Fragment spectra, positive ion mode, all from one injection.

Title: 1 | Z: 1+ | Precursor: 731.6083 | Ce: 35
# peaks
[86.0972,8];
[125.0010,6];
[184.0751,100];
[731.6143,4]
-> Peaks explained: 184.0751 C12H10NO+, 86.0972 C5H12N+. The ion is C41H84N2O6P+. It comes off at 7.5 min.

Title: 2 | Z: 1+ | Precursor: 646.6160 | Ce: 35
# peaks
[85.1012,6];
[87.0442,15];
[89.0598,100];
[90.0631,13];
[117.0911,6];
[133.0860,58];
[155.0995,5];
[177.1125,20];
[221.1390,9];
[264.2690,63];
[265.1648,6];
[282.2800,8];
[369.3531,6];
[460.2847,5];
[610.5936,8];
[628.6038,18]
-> Fragments are those of a ceramide. Mass fits Cer 18:1;O2/24:2, C42H79NO3, as [M+H]+. It comes off at 6.9 min.

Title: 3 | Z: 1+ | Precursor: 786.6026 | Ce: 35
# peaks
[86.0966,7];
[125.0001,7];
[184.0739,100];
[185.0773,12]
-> Main product ions: 184.0739 C5H15NO4P+, 125.0001 C2H6O4P+, 86.0966 C5H12N+. The ion is C44H85NO8P+. Likely class: Glycerophospholipids. It comes off at 7.6 min.

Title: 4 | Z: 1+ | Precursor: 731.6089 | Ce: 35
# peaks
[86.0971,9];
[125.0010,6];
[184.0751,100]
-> Main product ions: 184.0751 C12H10NO+, 86.0971 C5H12N+. The ion is C41H84N2O6P+. It comes off at 7.3 min.

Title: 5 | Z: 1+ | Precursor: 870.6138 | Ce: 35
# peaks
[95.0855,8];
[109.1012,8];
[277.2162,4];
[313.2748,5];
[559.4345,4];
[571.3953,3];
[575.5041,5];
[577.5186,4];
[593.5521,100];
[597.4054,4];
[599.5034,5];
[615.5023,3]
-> Main product ions: 593.5521 C38H73O4+, 95.0855 C7H11+. Lipid PI 35:0 (C44H85O13P, [M+NH4]+); chains and positions are not fixed. It comes off at 7.4 min.

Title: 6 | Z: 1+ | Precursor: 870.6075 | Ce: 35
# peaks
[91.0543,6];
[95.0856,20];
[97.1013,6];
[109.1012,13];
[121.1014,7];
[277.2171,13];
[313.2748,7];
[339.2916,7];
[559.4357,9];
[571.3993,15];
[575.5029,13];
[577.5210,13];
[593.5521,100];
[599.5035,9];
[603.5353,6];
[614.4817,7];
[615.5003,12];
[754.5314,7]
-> Assigned ions: 593.5521 C38H73O4+, 95.0856 C7H11+. Fragments are those of a phosphatidylinositol. Mass fits PI 35:0, C44H85O13P, as [M+NH4]+. It comes off at 7.2 min.

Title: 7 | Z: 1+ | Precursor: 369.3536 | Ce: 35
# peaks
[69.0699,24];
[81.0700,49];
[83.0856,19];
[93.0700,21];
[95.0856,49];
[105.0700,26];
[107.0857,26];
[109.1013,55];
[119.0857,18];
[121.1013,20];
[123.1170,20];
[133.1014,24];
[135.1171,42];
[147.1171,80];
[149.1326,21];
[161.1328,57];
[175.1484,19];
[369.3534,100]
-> Fragments: 161.1328 C12H17+, 147.1171 C11H15+, 109.1013 C8H13+, 95.0856 C7H11+. The ion is C27H45+. Likely class: Steroids and steroid derivatives. It comes off at 7.2 min.

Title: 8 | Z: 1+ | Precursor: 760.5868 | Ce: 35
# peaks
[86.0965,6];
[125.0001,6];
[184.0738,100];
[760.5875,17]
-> Fragment formulas: 184.0738 C5H15NO4P+, 125.0001 C2H6O4P+, 86.0965 C5H12N+. Likely formula C42H82NO8P ([M+H]+, ion C42H83NO8P+). Likely class: Glycerophospholipids. It comes off at 7.5 min.

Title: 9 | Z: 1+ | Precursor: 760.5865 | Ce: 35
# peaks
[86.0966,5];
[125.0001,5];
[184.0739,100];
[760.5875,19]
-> Fragment formulas: 184.0739 C5H15NO4P+, 125.0001 C2H6O4P+, 86.0966 C5H12N+. Likely formula C42H82NO8P ([M+H]+, ion C42H83NO8P+). Likely class: Glycerophospholipids. It comes off at 7.4 min.

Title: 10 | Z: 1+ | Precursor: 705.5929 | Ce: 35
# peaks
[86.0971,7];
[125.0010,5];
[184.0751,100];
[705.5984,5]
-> Fragments: 184.0751 C12H10NO+, 86.0971 C5H12N+. The ion is C39H82N2O6P+. Likely class: Sphingolipids. It comes off at 6.9 min.

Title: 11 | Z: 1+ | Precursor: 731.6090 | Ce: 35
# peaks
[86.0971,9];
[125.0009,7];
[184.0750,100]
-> The ion is C41H84N2O6P+. It comes off at 7.4 min.

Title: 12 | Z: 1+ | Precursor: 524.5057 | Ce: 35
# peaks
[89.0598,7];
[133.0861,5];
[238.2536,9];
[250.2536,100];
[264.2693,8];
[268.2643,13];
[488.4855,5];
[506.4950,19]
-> Peaks explained: 506.4950 C33H64NO2+, 268.2643 C17H34NO+, 250.2536 C17H32N+, 238.2536 C16H32N+. Likely formula C33H65NO3 ([M+H]+, ion C33H66NO3+). Likely class: Sphingolipids. It comes off at 7.3 min.

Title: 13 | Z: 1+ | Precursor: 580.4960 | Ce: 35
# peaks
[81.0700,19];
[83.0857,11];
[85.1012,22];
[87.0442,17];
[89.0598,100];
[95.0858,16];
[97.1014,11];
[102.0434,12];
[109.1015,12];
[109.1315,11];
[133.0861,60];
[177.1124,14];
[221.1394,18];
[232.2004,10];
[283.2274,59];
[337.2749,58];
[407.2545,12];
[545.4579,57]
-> Level 3: DG 14:1_18:2 | C35H62O5 | [M+NH4]+. It comes off at 7.0 min.

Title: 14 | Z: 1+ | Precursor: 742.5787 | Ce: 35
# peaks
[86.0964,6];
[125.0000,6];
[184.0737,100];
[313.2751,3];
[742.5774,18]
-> Main product ions: 184.0737 C5H15NO4P+, 125.0000 C2H6O4P+, 86.0964 C5H12N+. Level 3: PC O-34:3 | C42H80NO7P | [M+H]+. It comes off at 7.1 min.

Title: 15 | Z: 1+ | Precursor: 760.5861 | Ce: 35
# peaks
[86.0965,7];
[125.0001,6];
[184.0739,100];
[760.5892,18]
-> Peaks explained: 184.0739 C5H15NO4P+, 125.0001 C2H6O4P+, 86.0965 C5H12N+. [M+H]+ of PC 34:1, C42H82NO8P (rule-based lipid annotation). It comes off at 7.3 min.

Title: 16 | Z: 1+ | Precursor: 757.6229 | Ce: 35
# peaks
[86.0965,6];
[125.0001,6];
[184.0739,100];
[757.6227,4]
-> SM 38:2;O2, C43H85N2O6P, [M+H]+; sphingomyelin by its class-specific fragments. It comes off at 7.5 min.

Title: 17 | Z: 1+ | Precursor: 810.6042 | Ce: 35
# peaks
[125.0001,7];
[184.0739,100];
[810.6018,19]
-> Peaks explained: 184.0739 C5H15NO4P+, 125.0001 C2H6O4P+. [M+H]+ of PC 38:4, C46H84NO8P (rule-based lipid annotation). It comes off at 7.5 min.

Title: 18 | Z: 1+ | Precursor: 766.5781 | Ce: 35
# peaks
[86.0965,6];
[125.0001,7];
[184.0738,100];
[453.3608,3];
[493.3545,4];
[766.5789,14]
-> Peaks explained: 184.0738 C5H15NO4P+, 125.0001 C2H6O4P+. Lipid: PC O-36:5 (C44H80NO7P, [M+H]+). It comes off at 7.0 min.

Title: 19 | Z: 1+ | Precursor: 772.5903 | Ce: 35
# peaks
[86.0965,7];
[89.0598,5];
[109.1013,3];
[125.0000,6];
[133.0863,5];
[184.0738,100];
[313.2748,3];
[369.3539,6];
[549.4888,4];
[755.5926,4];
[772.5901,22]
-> Peaks explained: 184.0738 C5H15NO4P+, 125.0000 C2H6O4P+, 86.0965 C5H12N+. Likely formula C43H82NO8P ([M+H]+, ion C43H83NO8P+). Likely class: Glycerophospholipids. It comes off at 7.2 min.

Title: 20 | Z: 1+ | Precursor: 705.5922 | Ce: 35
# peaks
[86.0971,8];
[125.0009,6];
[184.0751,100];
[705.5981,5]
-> Peaks explained: 184.0751 C12H10NO+, 86.0971 C5H12N+. The ion is C39H82N2O6P+. Likely class: Sphingolipids. It comes off at 6.9 min.

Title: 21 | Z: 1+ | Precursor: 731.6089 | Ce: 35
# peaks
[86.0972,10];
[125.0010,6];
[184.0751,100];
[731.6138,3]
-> Fragment formulas: 184.0751 C12H10NO+, 86.0972 C5H12N+. The ion is C41H84N2O6P+. It comes off at 7.5 min.

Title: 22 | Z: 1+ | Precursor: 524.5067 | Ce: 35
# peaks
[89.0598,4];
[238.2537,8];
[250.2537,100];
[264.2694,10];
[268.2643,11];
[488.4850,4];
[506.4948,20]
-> Assigned ions: 506.4948 C33H64NO2+, 268.2643 C17H34NO+, 250.2537 C17H32N+. Likely formula C33H65NO3 ([M+H]+, ion C33H66NO3+). Likely class: Sphingolipids. It comes off at 7.2 min.

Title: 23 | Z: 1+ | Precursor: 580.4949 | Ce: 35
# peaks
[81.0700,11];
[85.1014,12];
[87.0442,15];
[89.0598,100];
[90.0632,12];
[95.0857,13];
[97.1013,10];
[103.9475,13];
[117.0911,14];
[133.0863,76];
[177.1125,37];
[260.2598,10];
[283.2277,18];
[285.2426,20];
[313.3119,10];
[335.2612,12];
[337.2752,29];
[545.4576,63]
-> Fragments: 545.4576 C35H61O4+, 337.2752 C21H37O3+, 285.2426 C17H33O3+, 283.2277 C17H31O3+. Level 3: DG 32:3 | C35H62O5 | [M+NH4]+. Only the total of carbons and double bonds is known. It comes off at 7.0 min.

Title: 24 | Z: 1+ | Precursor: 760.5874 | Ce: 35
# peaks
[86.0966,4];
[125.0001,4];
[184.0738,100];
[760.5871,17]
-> Likely formula C42H82NO8P ([M+H]+, ion C42H83NO8P+). Likely class: Glycerophospholipids. It comes off at 7.5 min.

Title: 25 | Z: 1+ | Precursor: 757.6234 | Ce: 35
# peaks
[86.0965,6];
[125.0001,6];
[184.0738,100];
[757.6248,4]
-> Fragments: 184.0738 C5H15NO4P+, 125.0001 C2H6O4P+. Lipid SM 38:2;O2 (C43H85N2O6P, [M+H]+); chains and positions are not fixed. It comes off at 7.5 min.

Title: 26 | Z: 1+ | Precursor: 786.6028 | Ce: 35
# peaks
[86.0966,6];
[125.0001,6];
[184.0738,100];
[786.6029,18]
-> Fragments: 184.0738 C5H15NO4P+, 125.0001 C2H6O4P+, 86.0966 C5H12N+. The ion is C44H85NO8P+. Likely class: Glycerophospholipids. It comes off at 7.5 min.

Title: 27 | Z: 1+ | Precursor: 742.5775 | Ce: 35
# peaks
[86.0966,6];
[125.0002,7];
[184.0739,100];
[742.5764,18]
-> Main product ions: 184.0739 C5H15NO4P+, 125.0002 C2H6O4P+, 86.0966 C5H12N+. Level 3: PC O-34:3 | C42H80NO7P | [M+H]+. It comes off at 7.2 min.

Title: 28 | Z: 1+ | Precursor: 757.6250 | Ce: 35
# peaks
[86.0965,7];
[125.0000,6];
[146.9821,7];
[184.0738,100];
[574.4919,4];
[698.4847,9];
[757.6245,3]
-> Fragment formulas: 184.0738 C5H15NO4P+, 125.0000 C2H6O4P+, 86.0965 C5H12N+. Lipid SM 38:2;O2 (C43H85N2O6P, [M+H]+); chains and positions are not fixed. It comes off at 7.4 min.

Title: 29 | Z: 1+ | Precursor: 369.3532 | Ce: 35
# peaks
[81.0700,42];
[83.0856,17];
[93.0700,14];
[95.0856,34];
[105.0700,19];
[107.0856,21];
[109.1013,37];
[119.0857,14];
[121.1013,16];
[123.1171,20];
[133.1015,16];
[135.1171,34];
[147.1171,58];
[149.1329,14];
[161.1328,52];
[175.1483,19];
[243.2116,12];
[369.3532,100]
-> Peaks explained: 161.1328 C12H17+, 147.1171 C11H15+, 109.1013 C8H13+, 81.0700 C6H9+. The ion is C27H45+. Likely class: Steroids and steroid derivatives. It comes off at 7.1 min.

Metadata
Source: Homo sapiens
Acquired on: Obitrap ID-X Tribrid
Study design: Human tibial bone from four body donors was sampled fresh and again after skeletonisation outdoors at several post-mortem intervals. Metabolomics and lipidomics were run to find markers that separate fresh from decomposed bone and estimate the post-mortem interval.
Material: tibial bone
Method: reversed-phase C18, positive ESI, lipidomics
Clinical group: deceased body donor
Time: 2-10 days (fresh, pre-placement)
Decomposition stage: Fresh
Data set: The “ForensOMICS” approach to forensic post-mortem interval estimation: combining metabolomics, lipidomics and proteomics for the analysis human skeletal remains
